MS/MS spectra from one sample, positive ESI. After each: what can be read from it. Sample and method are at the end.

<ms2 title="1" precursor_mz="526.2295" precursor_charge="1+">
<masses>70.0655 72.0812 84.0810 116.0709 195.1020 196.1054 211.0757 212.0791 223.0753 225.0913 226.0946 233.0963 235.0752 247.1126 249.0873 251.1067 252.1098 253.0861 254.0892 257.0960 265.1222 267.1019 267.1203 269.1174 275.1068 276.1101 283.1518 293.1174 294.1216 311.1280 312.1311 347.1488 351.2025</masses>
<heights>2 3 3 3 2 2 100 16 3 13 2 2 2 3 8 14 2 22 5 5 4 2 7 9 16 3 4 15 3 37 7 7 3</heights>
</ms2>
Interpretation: Ion C25H36NO11+, likely [M+NH4]+ of C25H32O11; structure open. Estimated probability 0.93. It comes off at 2.3 min.
Assigned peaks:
- 211.0757 C14H11O2+
- 225.0913 C15H13O2+
- 251.1067 C17H15O2+
- 253.0861 C16H13O3+
- 257.0960 C19H13O+
- 269.1174 C17H17O3+
- 275.1068 C19H15O2+
- 347.1488 C19H23O6+

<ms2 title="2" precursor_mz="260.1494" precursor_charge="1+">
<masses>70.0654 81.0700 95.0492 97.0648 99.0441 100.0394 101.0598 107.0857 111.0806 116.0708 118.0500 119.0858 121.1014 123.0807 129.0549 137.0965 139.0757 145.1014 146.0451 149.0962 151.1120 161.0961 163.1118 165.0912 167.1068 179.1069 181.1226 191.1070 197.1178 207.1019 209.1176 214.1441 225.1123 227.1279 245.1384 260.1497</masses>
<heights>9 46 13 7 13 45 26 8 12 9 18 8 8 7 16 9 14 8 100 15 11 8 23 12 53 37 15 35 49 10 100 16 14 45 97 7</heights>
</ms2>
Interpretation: Ion C12H22NO5+, likely [M+H]+ of C12H21NO5; structure open. Estimated probability 0.94. It comes off at 2.3 min.
Assigned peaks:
- 70.0654 C4H8N+
- 81.0700 C6H9+
- 95.0492 C6H7O+
- 97.0648 C6H9O+
- 99.0441 C5H7O2+
- 100.0394 C4H6NO2+
- 101.0598 C5H9O2+
- 107.0857 C8H11+
- 111.0806 C7H11O+
- 116.0708 C5H10NO2+
- 118.0500 C4H8NO3+
- 119.0858 C9H11+
- 121.1014 C9H13+
- 123.0807 C8H11O+
- 129.0549 C6H9O3+
- 137.0965 C9H13O+
- 139.0757 C8H11O2+
- 145.1014 C11H13+
- 146.0451 C5H8NO4+
- 149.0962 C10H13O+
- 151.1120 C10H15O+
- 161.0961 C11H13O+ loss of CH9NO4
- 163.1118 C11H15O+ loss of CH7NO4
- 165.0912 C10H13O2+ loss of C2H9NO3
- 167.1068 C10H15O2+ loss of C2H7NO3
- 179.1069 C11H15O2+ loss of CH7NO3
- 181.1226 C11H17O2+ loss of CH5NO3
- 197.1178 C11H17O3+ loss of CH5NO2
- 207.1019 C12H15O3+ loss of 2 H2O + NH3
- 214.1441 C11H20NO3+ loss of CH2O2
- 225.1123 C12H17O4+ loss of H2O + NH3
- 260.1497 C12H22NO5+ precursor

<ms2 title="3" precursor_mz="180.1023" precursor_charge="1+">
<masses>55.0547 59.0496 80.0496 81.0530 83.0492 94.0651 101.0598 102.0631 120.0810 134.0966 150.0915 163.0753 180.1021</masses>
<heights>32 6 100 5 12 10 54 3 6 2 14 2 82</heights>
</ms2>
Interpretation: Composition C10H14NO2+; not identified further. Estimated probability 0.99. It comes off at 2.3 min.
Ranked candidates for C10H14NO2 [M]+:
- carboxybutylpyridinium, O=C(O)CCCC[n+]1ccccc1, p=0.17
- not listed, p=0.83
Assigned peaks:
- 55.0547 C4H7+
- 59.0496 C3H7O+
- 80.0496 C5H6N+
- 83.0492 C5H7O+ loss of C5H7NO
- 94.0651 C6H8N+ loss of C4H6O2
- 101.0598 C5H9O2+ loss of C5H5N
- 120.0810 C8H10N+ loss of C2H4O2
- 150.0915 C9H12NO+ loss of CH2O
- 180.1021 C10H14NO2+ precursor

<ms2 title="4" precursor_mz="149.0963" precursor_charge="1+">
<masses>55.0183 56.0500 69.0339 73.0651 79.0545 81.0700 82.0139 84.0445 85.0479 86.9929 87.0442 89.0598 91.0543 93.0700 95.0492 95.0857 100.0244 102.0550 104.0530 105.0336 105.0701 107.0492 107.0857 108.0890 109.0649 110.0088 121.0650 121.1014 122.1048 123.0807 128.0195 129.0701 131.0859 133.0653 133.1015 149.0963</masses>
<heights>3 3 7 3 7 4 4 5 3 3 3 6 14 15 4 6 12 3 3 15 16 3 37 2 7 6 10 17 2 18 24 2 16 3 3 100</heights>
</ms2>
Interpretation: Composition C10H13O+; not identified further. Estimated probability 1.00. It comes off at 2.4 min.
Assigned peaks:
- 55.0183 C3H3O+ loss of C7H10
- 69.0339 C4H5O+ loss of C6H8
- 73.0651 C4H9O+ loss of C6H4
- 79.0545 C6H7+ loss of C4H6O
- 81.0700 C6H9+ loss of C4H4O
- 91.0543 C7H7+ loss of C3H6O
- 93.0700 C7H9+ loss of C3H4O
- 95.0492 C6H7O+ loss of C4H6
- 95.0857 C7H11+ loss of C3H2O
- 105.0336 C7H5O+ loss of C3H8
- 105.0701 C8H9+ loss of C2H4O
- 107.0492 C7H7O+ loss of C3H6
- 107.0857 C8H11+ loss of C2H2O
- 109.0649 C7H9O+ loss of C3H4
- 121.0650 C8H9O+ loss of C2H4
- 121.1014 C9H13+ loss of CO
- 123.0807 C8H11O+ loss of C2H2
- 131.0859 C10H11+ loss of H2O
- 133.0653 C9H9O+ loss of CH4
- 149.0963 C10H13O+ precursor

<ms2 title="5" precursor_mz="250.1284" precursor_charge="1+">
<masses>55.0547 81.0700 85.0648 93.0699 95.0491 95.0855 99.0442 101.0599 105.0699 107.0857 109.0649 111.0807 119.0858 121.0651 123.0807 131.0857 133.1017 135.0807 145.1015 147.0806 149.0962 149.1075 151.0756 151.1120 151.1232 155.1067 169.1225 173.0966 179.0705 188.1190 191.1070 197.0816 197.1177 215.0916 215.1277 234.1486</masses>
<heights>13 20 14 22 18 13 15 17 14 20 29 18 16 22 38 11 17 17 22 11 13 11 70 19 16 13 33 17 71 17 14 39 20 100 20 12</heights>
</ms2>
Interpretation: Ion C10H20NO6+, likely [M+NH4]+ of C10H16O6; structure open. Estimated probability 0.95. It comes off at 2.4 min.
Assigned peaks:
- 55.0547 C4H7+
- 81.0700 C6H9+
- 85.0648 C5H9O+
- 93.0699 C7H9+
- 95.0491 C6H7O+
- 95.0855 C7H11+
- 99.0442 C5H7O2+
- 101.0599 C5H9O2+
- 105.0699 C8H9+
- 107.0857 C8H11+
- 109.0649 C7H9O+
- 111.0807 C7H11O+
- 119.0858 C9H11+
- 121.0651 C8H9O+
- 123.0807 C8H11O+
- 135.0807 C9H11O+
- 151.0756 C9H11O2+ loss of CH9NO4
- 155.1067 C9H15O2+ loss of CH5NO4
- 179.0705 C10H11O3+ loss of H9NO3
- 197.0816 C10H13O4+ loss of 2 H2O + NH3
- 215.0916 C10H15O5+ loss of H2O + NH3

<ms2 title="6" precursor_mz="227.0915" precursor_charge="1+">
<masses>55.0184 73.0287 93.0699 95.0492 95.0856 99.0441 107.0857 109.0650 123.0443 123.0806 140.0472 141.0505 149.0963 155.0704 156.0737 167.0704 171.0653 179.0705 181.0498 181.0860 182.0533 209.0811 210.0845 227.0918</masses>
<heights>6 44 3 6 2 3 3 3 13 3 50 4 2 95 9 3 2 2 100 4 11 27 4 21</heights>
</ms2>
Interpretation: Ion C11H15O5+, likely [M+H]+ of C11H14O5; structure open. Estimated probability 1.00. It comes off at 2.4 min.
Ranked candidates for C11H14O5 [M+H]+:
- COc1cc(C(=O)CCO)cc(OC)c1O, p=0.44
- COc1cc(C(=O)CCO)cc(CO)c1O, p=0.03
- not listed, p=0.53
Assigned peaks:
- 55.0184 C3H3O+
- 73.0287 C3H5O2+
- 95.0492 C6H7O+
- 123.0443 C7H7O2+
- 140.0472 C7H8O3+•
- 155.0704 C8H11O3+ loss of C3H4O2
- 181.0498 C9H9O4+ loss of C2H6O
- 209.0811 C11H13O4+ loss of H2O
- 227.0918 C11H15O5+ precursor

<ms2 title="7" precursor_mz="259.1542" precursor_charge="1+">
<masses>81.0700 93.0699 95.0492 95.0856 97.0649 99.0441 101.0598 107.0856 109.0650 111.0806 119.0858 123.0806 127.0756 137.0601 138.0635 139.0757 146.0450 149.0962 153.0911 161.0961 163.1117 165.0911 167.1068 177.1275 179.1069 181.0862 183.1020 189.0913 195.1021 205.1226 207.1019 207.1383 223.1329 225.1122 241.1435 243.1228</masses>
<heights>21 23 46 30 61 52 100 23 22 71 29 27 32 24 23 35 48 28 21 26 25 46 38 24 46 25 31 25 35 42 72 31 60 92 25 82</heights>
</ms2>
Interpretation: Ion C13H23O5+, likely [M+H]+ of C13H22O5; structure open. Estimated probability 0.78. It comes off at 2.4 min.
Assigned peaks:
- 81.0700 C6H9+
- 93.0699 C7H9+
- 95.0492 C6H7O+
- 95.0856 C7H11+
- 97.0649 C6H9O+
- 99.0441 C5H7O2+
- 101.0598 C5H9O2+
- 107.0856 C8H11+
- 109.0650 C7H9O+
- 111.0806 C7H11O+
- 119.0858 C9H11+
- 123.0806 C8H11O+
- 127.0756 C7H11O2+
- 137.0601 C8H9O2+
- 139.0757 C8H11O2+
- 149.0962 C10H13O+
- 153.0911 C9H13O2+
- 161.0961 C11H13O+ loss of C2H10O4
- 163.1117 C11H15O+ loss of C2H8O4
- 165.0911 C10H13O2+ loss of C3H10O3
- 167.1068 C10H15O2+ loss of C3H8O3
- 177.1275 C12H17O+ loss of CH6O4
- 179.1069 C11H15O2+ loss of C2H8O3
- 181.0862 C10H13O3+ loss of C3H10O2
- 183.1020 C10H15O3+ loss of C3H8O2
- 189.0913 C12H13O2+ loss of CH10O3
- 195.1021 C11H15O3+ loss of C2H8O2
- 205.1226 C13H17O2+ loss of 3 H2O
- 207.1019 C12H15O3+ loss of CH8O2
- 223.1329 C13H19O3+ loss of 2 H2O
- 225.1122 C12H17O4+ loss of CH6O
- 241.1435 C13H21O4+ loss of H2O
- 243.1228 C12H19O5+ loss of CH4

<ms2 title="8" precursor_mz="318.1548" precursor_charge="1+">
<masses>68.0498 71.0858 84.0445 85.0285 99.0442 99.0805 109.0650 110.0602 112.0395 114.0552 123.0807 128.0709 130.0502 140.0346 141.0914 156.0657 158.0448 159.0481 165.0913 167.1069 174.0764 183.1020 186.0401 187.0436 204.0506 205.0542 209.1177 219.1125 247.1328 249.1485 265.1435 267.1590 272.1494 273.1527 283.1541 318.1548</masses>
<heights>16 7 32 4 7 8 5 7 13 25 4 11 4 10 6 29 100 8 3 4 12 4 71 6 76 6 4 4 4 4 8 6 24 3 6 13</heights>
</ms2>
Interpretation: Composition C14H24NO7+; not identified further. Estimated probability 0.97. It comes off at 2.4 min.
Assigned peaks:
- 68.0498 C4H6N+
- 71.0858 C5H11+
- 84.0445 C4H6NO+
- 85.0285 C4H5O2+
- 99.0442 C5H7O2+
- 99.0805 C6H11O+
- 109.0650 C7H9O+
- 110.0602 C6H8NO+
- 112.0395 C5H6NO2+
- 114.0552 C5H8NO2+
- 123.0807 C8H11O+
- 128.0709 C6H10NO2+
- 130.0502 C5H8NO3+
- 140.0346 C6H6NO3+
- 141.0914 C8H13O2+
- 156.0657 C7H10NO3+
- 158.0448 C6H8NO4+
- 174.0764 C7H12NO4+
- 186.0401 C7H8NO5+
- 204.0506 C7H10NO6+
- 209.1177 C12H17O3+
- 272.1494 C13H22NO5+ loss of CH2O2
- 318.1548 C14H24NO7+ precursor

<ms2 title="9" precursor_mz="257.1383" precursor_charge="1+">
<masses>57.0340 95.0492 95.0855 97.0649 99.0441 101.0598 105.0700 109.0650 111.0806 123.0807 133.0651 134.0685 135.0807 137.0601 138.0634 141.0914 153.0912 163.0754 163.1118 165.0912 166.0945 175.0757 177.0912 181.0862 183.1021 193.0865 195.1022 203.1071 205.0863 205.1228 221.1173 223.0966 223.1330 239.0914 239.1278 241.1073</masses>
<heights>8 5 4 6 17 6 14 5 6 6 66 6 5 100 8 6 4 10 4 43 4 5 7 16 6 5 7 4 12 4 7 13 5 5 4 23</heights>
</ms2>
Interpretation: Ion C13H21O5+, likely [M+H]+ of C13H20O5; structure open. Estimated probability 0.98. It comes off at 2.4 min.
Ranked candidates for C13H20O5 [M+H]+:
- 2-[4-(3-Hydroxypropyl)-2-methoxyphenoxy]-1,3-propanediol, COc1cc(CCCO)ccc1OC(CO)CO, p=0.18
- not listed, p=0.82
Assigned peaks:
- 57.0340 C3H5O+
- 95.0492 C6H7O+
- 97.0649 C6H9O+
- 99.0441 C5H7O2+
- 101.0598 C5H9O2+
- 105.0700 C8H9+
- 109.0650 C7H9O+
- 111.0806 C7H11O+
- 123.0807 C8H11O+
- 133.0651 C9H9O+
- 135.0807 C9H11O+
- 137.0601 C8H9O2+
- 141.0914 C8H13O2+
- 163.0754 C10H11O2+ loss of C3H10O3
- 163.1118 C11H15O+ loss of C2H6O4
- 165.0912 C10H13O2+ loss of C3H8O3
- 175.0757 C11H11O2+ loss of C2H10O3
- 177.0912 C11H13O2+ loss of C2H8O3
- 181.0862 C10H13O3+ loss of C3H8O2
- 183.1021 C10H15O3+ loss of C3H6O2
- 193.0865 C11H13O3+ loss of C2H8O2
- 195.1022 C11H15O3+ loss of C2H6O2
- 203.1071 C13H15O2+ loss of 3 H2O
- 205.0863 C12H13O3+ loss of CH8O2
- 221.1173 C13H17O3+ loss of 2 H2O
- 223.0966 C12H15O4+ loss of CH6O
- 241.1073 C12H17O5+ loss of CH4

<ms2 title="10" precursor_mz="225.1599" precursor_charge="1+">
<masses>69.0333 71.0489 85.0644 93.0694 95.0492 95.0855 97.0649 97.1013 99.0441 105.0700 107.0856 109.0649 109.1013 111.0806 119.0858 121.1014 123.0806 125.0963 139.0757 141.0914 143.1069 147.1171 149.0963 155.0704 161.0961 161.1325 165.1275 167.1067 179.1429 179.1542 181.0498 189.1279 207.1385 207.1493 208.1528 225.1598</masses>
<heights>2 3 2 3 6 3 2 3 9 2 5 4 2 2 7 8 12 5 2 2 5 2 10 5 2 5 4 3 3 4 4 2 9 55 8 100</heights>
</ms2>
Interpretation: Ion C12H21N2O2+, likely [M+H]+ of C12H20N2O2; structure open. Estimated probability 0.97. It comes off at 2.4 min.
Assigned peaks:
- 71.0489 C4H7O+
- 93.0694 C7H9+
- 95.0492 C6H7O+
- 95.0855 C7H11+
- 97.1013 C7H13+
- 99.0441 C5H7O2+
- 105.0700 C8H9+
- 107.0856 C8H11+
- 109.0649 C7H9O+
- 111.0806 C7H11O+
- 119.0858 C9H11+
- 121.1014 C9H13+
- 123.0806 C8H11O+
- 125.0963 C8H13O+
- 141.0914 C8H13O2+ loss of C4H8N2
- 143.1069 C8H15O2+ loss of C4H6N2
- 147.1171 C11H15+ loss of CH6N2O2
- 149.0963 C10H13O+ loss of C2H8N2O
- 161.0961 C11H13O+ loss of CH8N2O
- 165.1275 C11H17O+ loss of CH4N2O
- 167.1067 C10H15O2+ loss of C2H6N2
- 179.1542 C11H19N2+ loss of CH2O2
- 207.1493 C12H19N2O+ loss of H2O
- 225.1598 C12H21N2O2+ precursor

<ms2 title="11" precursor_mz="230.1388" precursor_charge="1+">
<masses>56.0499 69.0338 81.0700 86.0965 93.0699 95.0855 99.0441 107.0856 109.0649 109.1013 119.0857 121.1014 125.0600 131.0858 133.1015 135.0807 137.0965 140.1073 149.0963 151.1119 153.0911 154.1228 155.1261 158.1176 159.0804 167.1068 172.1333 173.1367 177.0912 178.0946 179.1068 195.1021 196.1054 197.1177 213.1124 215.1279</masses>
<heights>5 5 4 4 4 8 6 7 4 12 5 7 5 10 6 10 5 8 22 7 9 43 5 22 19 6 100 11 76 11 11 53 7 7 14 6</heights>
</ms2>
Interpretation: Composition C11H20NO4+; not identified further. Estimated probability 1.00. It comes off at 2.4 min.
Assigned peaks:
- 69.0338 C4H5O+
- 93.0699 C7H9+
- 95.0855 C7H11+
- 99.0441 C5H7O2+
- 107.0856 C8H11+
- 109.0649 C7H9O+
- 109.1013 C8H13+
- 119.0857 C9H11+
- 121.1014 C9H13+
- 125.0600 C7H9O2+
- 131.0858 C10H11+ loss of CH9NO4
- 133.1015 C10H13+ loss of CH7NO4
- 135.0807 C9H11O+ loss of C2H9NO3
- 137.0965 C9H13O+ loss of C2H7NO3
- 149.0963 C10H13O+ loss of CH7NO3
- 151.1119 C10H15O+ loss of CH5NO3
- 153.0911 C9H13O2+ loss of C2H7NO2
- 154.1228 C9H16NO+ loss of C2H4O3
- 158.1176 C8H16NO2+ loss of C3H4O2
- 159.0804 C11H11O+ loss of H9NO3
- 167.1068 C10H15O2+ loss of CH5NO2
- 172.1333 C9H18NO2+ loss of C2H2O2
- 177.0912 C11H13O2+ loss of 2 H2O + NH3
- 195.1021 C11H15O3+ loss of H2O + NH3
- 213.1124 C11H17O4+ loss of NH3

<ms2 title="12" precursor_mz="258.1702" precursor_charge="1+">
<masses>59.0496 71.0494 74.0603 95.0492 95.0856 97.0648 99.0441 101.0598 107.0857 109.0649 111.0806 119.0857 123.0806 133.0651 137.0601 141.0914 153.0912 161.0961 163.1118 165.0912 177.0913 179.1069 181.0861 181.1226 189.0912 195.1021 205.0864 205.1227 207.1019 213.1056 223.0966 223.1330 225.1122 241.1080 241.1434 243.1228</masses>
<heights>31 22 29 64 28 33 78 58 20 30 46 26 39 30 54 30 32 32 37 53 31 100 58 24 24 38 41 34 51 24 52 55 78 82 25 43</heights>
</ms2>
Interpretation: Composition C13H24NO4+; not identified further. Estimated probability 0.95. It comes off at 2.4 min.
Assigned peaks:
- 59.0496 C3H7O+
- 71.0494 C4H7O+
- 95.0492 C6H7O+
- 95.0856 C7H11+
- 97.0648 C6H9O+
- 99.0441 C5H7O2+
- 101.0598 C5H9O2+
- 107.0857 C8H11+
- 109.0649 C7H9O+
- 111.0806 C7H11O+
- 119.0857 C9H11+
- 123.0806 C8H11O+
- 133.0651 C9H9O+
- 137.0601 C8H9O2+
- 141.0914 C8H13O2+
- 153.0912 C9H13O2+
- 161.0961 C11H13O+ loss of C2H11NO3
- 163.1118 C11H15O+ loss of C2H9NO3
- 165.0912 C10H13O2+ loss of C3H11NO2
- 177.0913 C11H13O2+ loss of C2H11NO2
- 179.1069 C11H15O2+ loss of C2H9NO2
- 181.0861 C10H13O3+ loss of C3H11NO
- 181.1226 C11H17O2+ loss of C2H7NO2
- 195.1021 C11H15O3+ loss of C2H9NO
- 205.1227 C13H17O2+ loss of 2 H2O + NH3
- 223.1330 C13H19O3+ loss of H2O + NH3
- 241.1434 C13H21O4+ loss of NH3

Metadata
Organism: Homo sapiens
MS platform: Q Exactive
Study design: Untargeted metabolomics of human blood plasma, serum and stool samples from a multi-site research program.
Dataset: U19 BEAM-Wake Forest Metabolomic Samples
